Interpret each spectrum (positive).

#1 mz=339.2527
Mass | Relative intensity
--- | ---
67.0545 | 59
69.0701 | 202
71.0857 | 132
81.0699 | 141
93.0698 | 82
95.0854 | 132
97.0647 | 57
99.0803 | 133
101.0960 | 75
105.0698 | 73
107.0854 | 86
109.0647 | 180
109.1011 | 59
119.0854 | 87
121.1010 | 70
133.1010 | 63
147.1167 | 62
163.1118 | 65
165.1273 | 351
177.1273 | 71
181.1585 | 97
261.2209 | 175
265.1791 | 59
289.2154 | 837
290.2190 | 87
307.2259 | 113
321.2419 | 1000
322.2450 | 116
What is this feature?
Ion formula C20H35O4+; adduct and structure open. (p = 1.00). RT 4.1 min.
Annotated peaks: 321.2419 C20H33O3+ (loss of H2O); 307.2259 C19H31O3+ (loss of CH4O); 289.2154 C19H29O2+ (loss of CH6O2); 265.1791 C16H25O3+ (loss of C4H10O); 261.2209 C18H29O+ (loss of C2H6O3); 181.1585 C12H21O+; 177.1273 C12H17O+; 165.1273 C11H17O+; 163.1118 C11H15O+; 147.1167 C11H15+; 133.1010 C10H13+; 121.1010 C9H13+; 119.0854 C9H11+; 109.1011 C8H13+; 109.0647 C7H9O+; 107.0854 C8H11+; 105.0698 C8H9+; 101.0960 C6H13O+; 99.0803 C6H11O+; 97.0647 C6H9O+; 95.0854 C7H11+; 93.0698 C7H9+; 81.0699 C6H9+; 71.0857 C5H11+; 69.0701 C5H9+; 67.0545 C5H7+

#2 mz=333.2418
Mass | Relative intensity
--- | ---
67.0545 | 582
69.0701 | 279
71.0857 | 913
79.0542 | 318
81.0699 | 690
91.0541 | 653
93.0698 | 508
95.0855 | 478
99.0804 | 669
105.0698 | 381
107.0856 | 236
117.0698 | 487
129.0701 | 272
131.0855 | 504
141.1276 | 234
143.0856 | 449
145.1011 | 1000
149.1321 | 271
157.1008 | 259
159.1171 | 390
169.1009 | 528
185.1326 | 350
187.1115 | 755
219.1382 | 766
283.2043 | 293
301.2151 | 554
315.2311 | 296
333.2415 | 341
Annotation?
Ion formula C21H33O3+; adduct and structure open. (p = 1.00). RT 4.2 min.
Annotated peaks: 333.2415 precursor; 315.2311 C21H31O2+ (loss of H2O); 301.2151 C20H29O2+ (loss of CH4O); 283.2043 C20H27O+ (loss of CH6O2); 219.1382 C14H19O2+; 187.1115 C13H15O+; 185.1326 C14H17+; 169.1009 C13H13+; 159.1171 C12H15+; 157.1008 C12H13+; 149.1321 C11H17+; 145.1011 C11H13+; 143.0856 C11H11+; 141.1276 C9H17O+; 131.0855 C10H11+; 129.0701 C10H9+; 117.0698 C9H9+; 107.0856 C8H11+; 105.0698 C8H9+; 99.0804 C6H11O+; 95.0855 C7H11+; 93.0698 C7H9+; 91.0541 C7H7+; 81.0699 C6H9+; 79.0542 C6H7+; 71.0857 C5H11+; 69.0701 C5H9+; 67.0545 C5H7+

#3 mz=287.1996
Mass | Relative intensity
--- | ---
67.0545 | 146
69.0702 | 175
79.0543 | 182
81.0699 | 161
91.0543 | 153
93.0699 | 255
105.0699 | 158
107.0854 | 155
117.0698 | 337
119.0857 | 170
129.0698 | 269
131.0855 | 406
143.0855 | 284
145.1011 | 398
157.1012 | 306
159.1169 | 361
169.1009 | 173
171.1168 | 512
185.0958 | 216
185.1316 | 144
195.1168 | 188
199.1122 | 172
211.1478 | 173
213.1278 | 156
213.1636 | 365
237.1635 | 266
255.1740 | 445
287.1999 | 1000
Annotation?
Ion formula C19H27O2+; adduct and structure open. (p = 1.00). RT 4.2 min.
Annotated peaks: 287.1999 precursor; 255.1740 C18H23O+ (loss of CH4O); 237.1635 C18H21+ (loss of CH6O2); 213.1636 C16H21+ (loss of C3H6O2); 213.1278 C15H17O+ (loss of C4H10O); 211.1478 C16H19+ (loss of C3H8O2); 199.1122 C14H15O+ (loss of C5H12O); 185.1316 C14H17+; 185.0958 C13H13O+; 171.1168 C13H15+; 169.1009 C13H13+; 159.1169 C12H15+; 157.1012 C12H13+; 145.1011 C11H13+; 143.0855 C11H11+; 131.0855 C10H11+; 129.0698 C10H9+; 119.0857 C9H11+; 117.0698 C9H9+; 107.0854 C8H11+; 105.0699 C8H9+; 93.0699 C7H9+; 91.0543 C7H7+; 81.0699 C6H9+; 79.0543 C6H7+; 69.0702 C5H9+; 67.0545 C5H7+

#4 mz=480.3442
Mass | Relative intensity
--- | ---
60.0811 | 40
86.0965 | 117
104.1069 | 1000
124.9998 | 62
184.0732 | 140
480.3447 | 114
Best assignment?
Ion formula C24H51NO6P+; adduct and structure open. (p = 1.00). RT 4.1 min.
Annotated peaks: 480.3447 precursor; 184.0732 C5H15NO4P+; 124.9998 C2H6O4P+; 104.1069 C5H14NO+; 86.0965 C5H12N+; 60.0811 C3H10N+

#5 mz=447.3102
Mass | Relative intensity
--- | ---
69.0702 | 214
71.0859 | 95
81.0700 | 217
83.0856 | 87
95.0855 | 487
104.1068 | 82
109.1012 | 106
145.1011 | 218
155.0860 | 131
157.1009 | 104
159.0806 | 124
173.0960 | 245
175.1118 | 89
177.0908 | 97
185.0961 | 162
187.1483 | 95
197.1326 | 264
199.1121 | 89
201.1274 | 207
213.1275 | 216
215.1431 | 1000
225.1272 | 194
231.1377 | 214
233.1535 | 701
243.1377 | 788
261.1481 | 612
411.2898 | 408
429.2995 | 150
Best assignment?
Tentative composition C27H43O5+. (p = 0.76). RT 4.0 min.
Annotated peaks: 429.2995 C27H41O4+ (loss of H2O); 411.2898 C27H39O3+ (loss of 2 H2O); 261.1481 C16H21O3+; 243.1377 C16H19O2+; 233.1535 C15H21O2+; 231.1377 C15H19O2+; 225.1272 C16H17O+; 215.1431 C15H19O+; 213.1275 C15H17O+; 201.1274 C14H17O+; 199.1121 C14H15O+; 197.1326 C15H17+; 187.1483 C14H19+; 185.0961 C13H13O+; 177.0908 C11H13O2+; 175.1118 C12H15O+; 173.0960 C12H13O+; 159.0806 C11H11O+; 157.1009 C12H13+; 155.0860 C12H11+; 145.1011 C11H13+; 109.1012 C8H13+; 95.0855 C7H11+; 83.0856 C6H11+; 81.0700 C6H9+; 71.0859 C5H11+; 69.0702 C5H9+

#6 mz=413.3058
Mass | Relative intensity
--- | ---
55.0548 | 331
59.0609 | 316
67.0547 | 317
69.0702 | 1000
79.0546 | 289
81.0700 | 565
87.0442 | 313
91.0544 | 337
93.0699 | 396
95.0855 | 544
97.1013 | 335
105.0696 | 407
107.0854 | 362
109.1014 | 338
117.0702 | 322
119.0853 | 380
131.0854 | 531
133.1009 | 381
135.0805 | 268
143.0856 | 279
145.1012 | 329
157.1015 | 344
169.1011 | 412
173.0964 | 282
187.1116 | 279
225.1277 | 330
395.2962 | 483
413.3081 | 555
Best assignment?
Ion formula C27H41O3+; adduct and structure open. Likely class: Steroids and steroid derivatives. (p = 1.00). RT 4.0 min.
Annotated peaks: 413.3081 precursor; 395.2962 C27H39O2+ (loss of H2O); 225.1277 C16H17O+; 187.1116 C13H15O+; 173.0964 C12H13O+; 169.1011 C13H13+; 157.1015 C12H13+; 145.1012 C11H13+; 143.0856 C11H11+; 135.0805 C9H11O+; 133.1009 C10H13+; 131.0854 C10H11+; 119.0853 C9H11+; 117.0702 C9H9+; 109.1014 C8H13+; 107.0854 C8H11+; 105.0696 C8H9+; 97.1013 C7H13+; 95.0855 C7H11+; 93.0699 C7H9+; 91.0544 C7H7+; 87.0442 C4H7O2+; 81.0700 C6H9+; 79.0546 C6H7+; 69.0702 C5H9+; 67.0547 C5H7+; 55.0548 C4H7+

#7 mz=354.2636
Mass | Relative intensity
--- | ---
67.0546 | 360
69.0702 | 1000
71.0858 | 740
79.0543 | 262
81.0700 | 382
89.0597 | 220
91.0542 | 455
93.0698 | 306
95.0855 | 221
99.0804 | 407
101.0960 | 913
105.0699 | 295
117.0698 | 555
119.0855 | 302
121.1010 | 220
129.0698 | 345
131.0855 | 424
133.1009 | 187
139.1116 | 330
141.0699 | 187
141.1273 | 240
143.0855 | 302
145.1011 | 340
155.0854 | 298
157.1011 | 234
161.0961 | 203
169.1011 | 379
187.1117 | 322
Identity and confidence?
Ion formula C20H36NO4+; adduct and structure open. (p = 1.00). RT 4.1 min.
Annotated peaks: 187.1117 C13H15O+; 169.1011 C13H13+; 161.0961 C11H13O+; 157.1011 C12H13+; 155.0854 C12H11+; 145.1011 C11H13+; 143.0855 C11H11+; 141.1273 C9H17O+; 141.0699 C11H9+; 139.1116 C9H15O+; 133.1009 C10H13+; 131.0855 C10H11+; 129.0698 C10H9+; 121.1010 C9H13+; 119.0855 C9H11+; 117.0698 C9H9+; 105.0699 C8H9+; 101.0960 C6H13O+; 99.0804 C6H11O+; 95.0855 C7H11+; 93.0698 C7H9+; 91.0542 C7H7+; 81.0700 C6H9+; 79.0543 C6H7+; 71.0858 C5H11+; 69.0702 C5H9+; 67.0546 C5H7+

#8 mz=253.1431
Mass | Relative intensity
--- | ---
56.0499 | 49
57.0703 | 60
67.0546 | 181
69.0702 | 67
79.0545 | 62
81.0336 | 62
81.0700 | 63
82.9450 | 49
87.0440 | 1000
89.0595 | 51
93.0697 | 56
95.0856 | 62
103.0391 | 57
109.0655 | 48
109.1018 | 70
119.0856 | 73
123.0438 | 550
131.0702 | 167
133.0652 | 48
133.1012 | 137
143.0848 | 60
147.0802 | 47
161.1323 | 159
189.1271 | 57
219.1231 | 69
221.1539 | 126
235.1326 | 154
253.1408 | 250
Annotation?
Ion formula C14H21O4+; adduct and structure open. Another ion of the same compound would help confirm this. (p = 0.98). RT 4.1 min.
Annotated peaks: 253.1408 precursor; 235.1326 C14H19O3+ (loss of H2O); 189.1271 C13H17O+ (loss of CH2O2 + H2O); 161.1323 C12H17+ (loss of C2H4O4); 147.0802 C10H11O+; 143.0848 C11H11+; 133.1012 C10H13+; 133.0652 C9H9O+; 131.0702 C6H11O3+; 123.0438 C7H7O2+; 119.0856 C9H11+; 109.1018 C8H13+; 109.0655 C7H9O+; 103.0391 C4H7O3+; 95.0856 C7H11+; 93.0697 C7H9+; 87.0440 C4H7O2+; 81.0700 C6H9+; 81.0336 C5H5O+; 79.0545 C6H7+; 69.0702 C5H9+; 67.0546 C5H7+; 57.0703 C4H9+

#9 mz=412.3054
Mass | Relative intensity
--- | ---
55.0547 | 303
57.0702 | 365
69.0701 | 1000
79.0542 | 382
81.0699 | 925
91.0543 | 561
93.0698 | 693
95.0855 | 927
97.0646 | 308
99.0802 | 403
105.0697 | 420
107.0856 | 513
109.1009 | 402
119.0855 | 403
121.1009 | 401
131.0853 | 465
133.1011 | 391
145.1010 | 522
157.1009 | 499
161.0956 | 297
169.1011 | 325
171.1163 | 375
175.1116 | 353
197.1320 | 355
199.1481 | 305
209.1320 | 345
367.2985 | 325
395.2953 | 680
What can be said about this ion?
Tentative composition C23H42NO5+. (p = 0.86). RT 4.2 min.
Annotated peaks: 209.1320 C16H17+; 199.1481 C15H19+; 197.1320 C15H17+; 175.1116 C12H15O+; 171.1163 C13H15+; 169.1011 C13H13+; 161.0956 C11H13O+; 157.1009 C12H13+; 145.1010 C11H13+; 133.1011 C10H13+; 131.0853 C10H11+; 121.1009 C9H13+; 119.0855 C9H11+; 109.1009 C8H13+; 107.0856 C8H11+; 105.0697 C8H9+; 99.0802 C6H11O+; 97.0646 C6H9O+; 95.0855 C7H11+; 93.0698 C7H9+; 91.0543 C7H7+; 81.0699 C6H9+; 79.0542 C6H7+; 69.0701 C5H9+; 57.0702 C4H9+; 55.0547 C4H7+
Structure candidates for C23H38O5 [M+NH4]+, most likely first: Gemeprost, CCCCC(C)(C)C(O)C=CC1C(O)CC(=O)C1CCCCC=CC(=O)OC (25%); something else (75%)

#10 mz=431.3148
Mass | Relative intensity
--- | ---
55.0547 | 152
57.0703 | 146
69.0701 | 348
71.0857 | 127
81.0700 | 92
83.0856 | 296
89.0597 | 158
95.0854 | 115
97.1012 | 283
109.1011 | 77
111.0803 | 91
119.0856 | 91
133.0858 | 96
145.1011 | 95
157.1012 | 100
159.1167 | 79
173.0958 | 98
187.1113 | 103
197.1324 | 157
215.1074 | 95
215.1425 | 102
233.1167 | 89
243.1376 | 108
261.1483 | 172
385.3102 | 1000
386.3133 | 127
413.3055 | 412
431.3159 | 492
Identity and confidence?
Ion formula C27H43O4+; adduct and structure open. (p = 1.00). RT 4.0 min.
Annotated peaks: 431.3159 precursor; 413.3055 C27H41O3+ (loss of H2O); 385.3102 C26H41O2+ (loss of CH2O2); 261.1483 C16H21O3+; 243.1376 C16H19O2+; 233.1167 C14H17O3+; 215.1425 C15H19O+; 215.1074 C14H15O2+; 197.1324 C15H17+; 187.1113 C13H15O+; 173.0958 C12H13O+; 159.1167 C12H15+; 157.1012 C12H13+; 145.1011 C11H13+; 119.0856 C9H11+; 111.0803 C7H11O+; 109.1011 C8H13+; 97.1012 C7H13+; 95.0854 C7H11+; 83.0856 C6H11+; 81.0700 C6H9+; 71.0857 C5H11+; 69.0701 C5H9+; 57.0703 C4H9+; 55.0547 C4H7+

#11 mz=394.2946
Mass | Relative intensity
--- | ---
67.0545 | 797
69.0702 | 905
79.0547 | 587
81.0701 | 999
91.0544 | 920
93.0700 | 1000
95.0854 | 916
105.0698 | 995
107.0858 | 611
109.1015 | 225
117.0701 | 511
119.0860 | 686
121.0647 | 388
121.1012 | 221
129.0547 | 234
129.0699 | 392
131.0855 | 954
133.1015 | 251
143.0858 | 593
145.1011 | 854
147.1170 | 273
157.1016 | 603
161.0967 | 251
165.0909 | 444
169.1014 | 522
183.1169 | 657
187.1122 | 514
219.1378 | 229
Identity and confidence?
Ion formula C23H40NO4+; adduct and structure open. (p = 1.00). RT 4.0 min.
Annotated peaks: 219.1378 C14H19O2+; 187.1122 C13H15O+; 183.1169 C14H15+; 169.1014 C13H13+; 165.0909 C10H13O2+; 161.0967 C11H13O+; 157.1016 C12H13+; 147.1170 C11H15+; 145.1011 C11H13+; 143.0858 C11H11+; 133.1015 C10H13+; 131.0855 C10H11+; 129.0699 C10H9+; 129.0547 C6H9O3+; 121.1012 C9H13+; 121.0647 C8H9O+; 119.0860 C9H11+; 117.0701 C9H9+; 109.1015 C8H13+; 107.0858 C8H11+; 105.0698 C8H9+; 95.0854 C7H11+; 93.0700 C7H9+; 91.0544 C7H7+; 81.0701 C6H9+; 79.0547 C6H7+; 69.0702 C5H9+; 67.0545 C5H7+

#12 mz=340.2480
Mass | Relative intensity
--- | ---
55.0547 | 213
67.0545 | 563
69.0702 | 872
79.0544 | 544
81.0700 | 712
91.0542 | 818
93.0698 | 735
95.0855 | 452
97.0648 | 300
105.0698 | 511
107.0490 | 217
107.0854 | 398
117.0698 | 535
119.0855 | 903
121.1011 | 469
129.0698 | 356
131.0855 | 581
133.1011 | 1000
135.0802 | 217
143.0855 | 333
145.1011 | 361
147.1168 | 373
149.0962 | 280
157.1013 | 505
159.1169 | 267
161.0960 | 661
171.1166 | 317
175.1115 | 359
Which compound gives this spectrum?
Ion formula C19H34NO4+; adduct and structure open. (p = 0.98). RT 4.2 min.
Annotated peaks: 175.1115 C12H15O+; 171.1166 C13H15+; 161.0960 C11H13O+; 159.1169 C12H15+; 157.1013 C12H13+; 149.0962 C10H13O+; 147.1168 C11H15+; 145.1011 C11H13+; 143.0855 C11H11+; 135.0802 C9H11O+; 133.1011 C10H13+; 131.0855 C10H11+; 129.0698 C10H9+; 121.1011 C9H13+; 119.0855 C9H11+; 117.0698 C9H9+; 107.0854 C8H11+; 107.0490 C7H7O+; 105.0698 C8H9+; 97.0648 C6H9O+; 95.0855 C7H11+; 93.0698 C7H9+; 91.0542 C7H7+; 81.0700 C6H9+; 79.0544 C6H7+; 69.0702 C5H9+; 67.0545 C5H7+; 55.0547 C4H7+

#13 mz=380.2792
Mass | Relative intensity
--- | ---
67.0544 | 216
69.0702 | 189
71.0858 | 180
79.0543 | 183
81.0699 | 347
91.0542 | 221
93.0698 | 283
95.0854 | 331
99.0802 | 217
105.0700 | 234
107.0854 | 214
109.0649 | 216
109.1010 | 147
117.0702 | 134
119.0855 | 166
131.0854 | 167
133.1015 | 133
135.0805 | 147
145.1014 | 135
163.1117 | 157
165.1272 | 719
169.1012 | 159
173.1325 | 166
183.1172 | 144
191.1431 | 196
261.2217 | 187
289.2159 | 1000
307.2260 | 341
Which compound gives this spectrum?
Ion formula C22H38NO4+; adduct and structure open. (p = 1.00). RT 3.9 min.
Annotated peaks: 307.2260 C19H31O3+ (loss of C3H7NO); 289.2159 C19H29O2+ (loss of C3H9NO2); 261.2217 C18H29O+; 191.1431 C13H19O+; 183.1172 C14H15+; 173.1325 C13H17+; 169.1012 C13H13+; 165.1272 C11H17O+; 163.1117 C11H15O+; 145.1014 C11H13+; 135.0805 C9H11O+; 133.1015 C10H13+; 131.0854 C10H11+; 119.0855 C9H11+; 117.0702 C9H9+; 109.1010 C8H13+; 109.0649 C7H9O+; 107.0854 C8H11+; 105.0700 C8H9+; 99.0802 C6H11O+; 95.0854 C7H11+; 93.0698 C7H9+; 91.0542 C7H7+; 81.0699 C6H9+; 79.0543 C6H7+; 71.0858 C5H11+; 69.0702 C5H9+; 67.0544 C5H7+

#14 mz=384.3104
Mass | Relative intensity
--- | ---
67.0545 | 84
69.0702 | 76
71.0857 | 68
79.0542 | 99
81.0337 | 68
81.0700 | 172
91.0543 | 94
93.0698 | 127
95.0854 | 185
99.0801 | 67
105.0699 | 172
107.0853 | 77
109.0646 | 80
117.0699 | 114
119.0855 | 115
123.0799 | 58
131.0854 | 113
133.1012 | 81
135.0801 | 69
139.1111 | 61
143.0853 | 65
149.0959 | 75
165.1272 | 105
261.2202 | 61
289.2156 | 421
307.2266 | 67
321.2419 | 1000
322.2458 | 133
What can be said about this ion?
Likely formula C22H38O4 ([M+NH4]+, ion C22H42NO4+). (p = 0.90). RT 4.2 min.
Annotated peaks: 321.2419 C20H33O3+ (loss of C2H9NO); 307.2266 C19H31O3+ (loss of C3H11NO); 289.2156 C19H29O2+ (loss of C3H13NO2); 165.1272 C11H17O+; 149.0959 C10H13O+; 143.0853 C11H11+; 139.1111 C9H15O+; 135.0801 C9H11O+; 133.1012 C10H13+; 131.0854 C10H11+; 123.0799 C8H11O+; 119.0855 C9H11+; 117.0699 C9H9+; 109.0646 C7H9O+; 107.0853 C8H11+; 105.0699 C8H9+; 99.0801 C6H11O+; 95.0854 C7H11+; 93.0698 C7H9+; 91.0543 C7H7+; 81.0700 C6H9+; 81.0337 C5H5O+; 79.0542 C6H7+; 71.0857 C5H11+; 69.0702 C5H9+; 67.0545 C5H7+

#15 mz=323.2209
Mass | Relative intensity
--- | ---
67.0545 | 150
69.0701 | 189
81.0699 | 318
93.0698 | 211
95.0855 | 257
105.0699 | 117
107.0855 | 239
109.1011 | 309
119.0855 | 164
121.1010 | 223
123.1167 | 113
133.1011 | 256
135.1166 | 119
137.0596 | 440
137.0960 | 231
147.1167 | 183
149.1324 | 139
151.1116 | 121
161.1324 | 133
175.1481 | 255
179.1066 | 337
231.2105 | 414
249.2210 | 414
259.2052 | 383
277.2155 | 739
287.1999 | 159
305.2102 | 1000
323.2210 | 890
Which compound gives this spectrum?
Ion formula C19H31O4+; adduct and structure open. (p = 0.99). RT 4.1 min.
Annotated peaks: 323.2210 precursor; 305.2102 C19H29O3+ (loss of H2O); 287.1999 C19H27O2+ (loss of 2 H2O); 277.2155 C18H29O2+ (loss of CH2O2); 259.2052 C18H27O+ (loss of CH2O2 + H2O); 249.2210 C17H29O+ (loss of C2H2O3); 231.2105 C17H27+ (loss of C2H4O4); 179.1066 C11H15O2+; 175.1481 C13H19+; 161.1324 C12H17+; 151.1116 C10H15O+; 149.1324 C11H17+; 147.1167 C11H15+; 137.0960 C9H13O+; 137.0596 C8H9O2+; 135.1166 C10H15+; 133.1011 C10H13+; 123.1167 C9H15+; 121.1010 C9H13+; 119.0855 C9H11+; 109.1011 C8H13+; 107.0855 C8H11+; 105.0699 C8H9+; 95.0855 C7H11+; 93.0698 C7H9+; 81.0699 C6H9+; 69.0701 C5H9+; 67.0545 C5H7+

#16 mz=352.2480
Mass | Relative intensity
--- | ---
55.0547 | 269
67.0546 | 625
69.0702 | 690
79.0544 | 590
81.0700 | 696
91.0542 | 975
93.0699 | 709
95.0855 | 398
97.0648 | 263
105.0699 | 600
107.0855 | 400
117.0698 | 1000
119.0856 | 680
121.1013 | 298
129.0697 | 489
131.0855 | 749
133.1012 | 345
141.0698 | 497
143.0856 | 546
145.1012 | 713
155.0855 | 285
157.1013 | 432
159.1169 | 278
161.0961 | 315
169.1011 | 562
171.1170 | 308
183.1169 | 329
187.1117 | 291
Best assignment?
Likely formula C20H30O4 ([M+NH4]+, ion C20H34NO4+). (p = 0.96). RT 3.9 min.
Annotated peaks: 187.1117 C13H15O+; 183.1169 C14H15+; 171.1170 C13H15+; 169.1011 C13H13+; 161.0961 C11H13O+; 159.1169 C12H15+; 157.1013 C12H13+; 155.0855 C12H11+; 145.1012 C11H13+; 143.0856 C11H11+; 141.0698 C11H9+; 133.1012 C10H13+; 131.0855 C10H11+; 129.0697 C10H9+; 121.1013 C9H13+; 119.0856 C9H11+; 117.0698 C9H9+; 107.0855 C8H11+; 105.0699 C8H9+; 97.0648 C6H9O+; 95.0855 C7H11+; 93.0699 C7H9+; 91.0542 C7H7+; 81.0700 C6H9+; 79.0544 C6H7+; 69.0702 C5H9+; 67.0546 C5H7+; 55.0547 C4H7+

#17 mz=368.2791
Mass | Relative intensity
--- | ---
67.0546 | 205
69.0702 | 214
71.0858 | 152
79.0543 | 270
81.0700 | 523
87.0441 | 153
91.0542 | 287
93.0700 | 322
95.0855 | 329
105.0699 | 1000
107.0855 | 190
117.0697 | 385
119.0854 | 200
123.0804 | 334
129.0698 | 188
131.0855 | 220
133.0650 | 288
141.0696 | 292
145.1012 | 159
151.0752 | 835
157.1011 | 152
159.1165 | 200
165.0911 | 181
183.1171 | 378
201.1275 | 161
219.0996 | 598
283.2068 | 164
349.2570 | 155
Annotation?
Ion formula C21H38NO4+; adduct and structure open. (p = 1.00). RT 4.2 min.
Annotated peaks: 283.2068 C20H27O+ (loss of CH11NO3); 201.1275 C14H17O+; 183.1171 C14H15+; 165.0911 C10H13O2+; 159.1165 C12H15+; 157.1011 C12H13+; 151.0752 C9H11O2+; 145.1012 C11H13+; 141.0696 C11H9+; 133.0650 C9H9O+; 131.0855 C10H11+; 129.0698 C10H9+; 123.0804 C8H11O+; 119.0854 C9H11+; 117.0697 C9H9+; 107.0855 C8H11+; 105.0699 C8H9+; 95.0855 C7H11+; 93.0700 C7H9+; 91.0542 C7H7+; 87.0441 C4H7O2+; 81.0700 C6H9+; 79.0543 C6H7+; 71.0858 C5H11+; 69.0702 C5H9+; 67.0546 C5H7+

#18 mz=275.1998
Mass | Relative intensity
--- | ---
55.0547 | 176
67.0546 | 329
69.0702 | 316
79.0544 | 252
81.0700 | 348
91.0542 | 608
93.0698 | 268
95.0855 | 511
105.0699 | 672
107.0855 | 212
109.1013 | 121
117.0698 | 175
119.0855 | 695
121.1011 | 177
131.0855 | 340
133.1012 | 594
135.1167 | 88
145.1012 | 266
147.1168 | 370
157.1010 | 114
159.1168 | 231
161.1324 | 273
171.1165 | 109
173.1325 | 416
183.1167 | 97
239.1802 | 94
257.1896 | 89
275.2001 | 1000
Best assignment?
Ion formula C18H27O2+; adduct and structure open. (p = 1.00). RT 4.0 min.
Annotated peaks: 275.2001 precursor; 257.1896 C18H25O+ (loss of H2O); 239.1802 C18H23+ (loss of 2 H2O); 173.1325 C13H17+; 171.1165 C13H15+; 161.1324 C12H17+; 159.1168 C12H15+; 157.1010 C12H13+; 147.1168 C11H15+; 145.1012 C11H13+; 135.1167 C10H15+; 133.1012 C10H13+; 131.0855 C10H11+; 121.1011 C9H13+; 119.0855 C9H11+; 117.0698 C9H9+; 109.1013 C8H13+; 107.0855 C8H11+; 105.0699 C8H9+; 95.0855 C7H11+; 93.0698 C7H9+; 91.0542 C7H7+; 81.0700 C6H9+; 79.0544 C6H7+; 69.0702 C5H9+; 67.0546 C5H7+; 55.0547 C4H7+

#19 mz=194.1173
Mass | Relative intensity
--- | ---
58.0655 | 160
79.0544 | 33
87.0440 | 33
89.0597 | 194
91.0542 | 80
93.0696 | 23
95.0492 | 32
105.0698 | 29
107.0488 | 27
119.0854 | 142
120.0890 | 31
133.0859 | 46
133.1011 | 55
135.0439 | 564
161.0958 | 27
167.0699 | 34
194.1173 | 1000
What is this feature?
Ion formula C11H16NO2+; adduct and structure open. (p = 0.99). RT 4.2 min.
Annotated peaks: 194.1173 precursor; 135.0439 C8H7O2+ (loss of C3H9N); 133.1011 C10H13+ (loss of CH3NO2); 119.0854 C9H11+ (loss of C2H5NO2); 107.0488 C7H7O+ (loss of C4H9NO); 105.0698 C8H9+ (loss of C3H7NO2); 95.0492 C6H7O+ (loss of C5H9NO); 93.0696 C7H9+; 91.0542 C7H7+; 87.0440 C4H7O2+; 79.0544 C6H7+; 58.0655 C3H8N+
Structure candidates, most likely first: (3-carboxyphenyl)methyl-trimethylazanium, C[N+](C)(C)Cc1cccc(C(=O)O)c1 as [M]+ (44%); CNC(C)Cc1cccc(C(=O)O)c1 as [M+H]+ (in silico) (3%); something else (53%)

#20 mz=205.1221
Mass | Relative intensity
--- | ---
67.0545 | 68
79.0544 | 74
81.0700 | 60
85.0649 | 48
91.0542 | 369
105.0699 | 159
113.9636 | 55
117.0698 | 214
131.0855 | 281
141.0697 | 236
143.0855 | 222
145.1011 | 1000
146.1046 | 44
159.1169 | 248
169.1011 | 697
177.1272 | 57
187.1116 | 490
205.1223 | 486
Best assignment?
Ion formula C13H17O2+; adduct and structure open. (p = 0.99). RT 3.9 min.
Annotated peaks: 205.1223 precursor; 187.1116 C13H15O+ (loss of H2O); 177.1272 C12H17O+ (loss of CO); 169.1011 C13H13+ (loss of 2 H2O); 159.1169 C12H15+ (loss of CH2O2); 145.1011 C11H13+ (loss of C2H4O2); 143.0855 C11H11+ (loss of C2H6O2); 141.0697 C11H9+ (loss of C2H8O2); 131.0855 C10H11+ (loss of C3H6O2); 117.0698 C9H9+ (loss of C4H8O2); 105.0699 C8H9+; 91.0542 C7H7+; 85.0649 C5H9O+; 81.0700 C6H9+; 79.0544 C6H7+; 67.0545 C5H7+

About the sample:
Source given for the study: environmental samples
MS platform: Q Exactive
Preparation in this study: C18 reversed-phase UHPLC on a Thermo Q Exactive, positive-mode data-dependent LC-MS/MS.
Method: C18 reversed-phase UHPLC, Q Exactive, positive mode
Title: EMP 500 Metabolomics
Tags: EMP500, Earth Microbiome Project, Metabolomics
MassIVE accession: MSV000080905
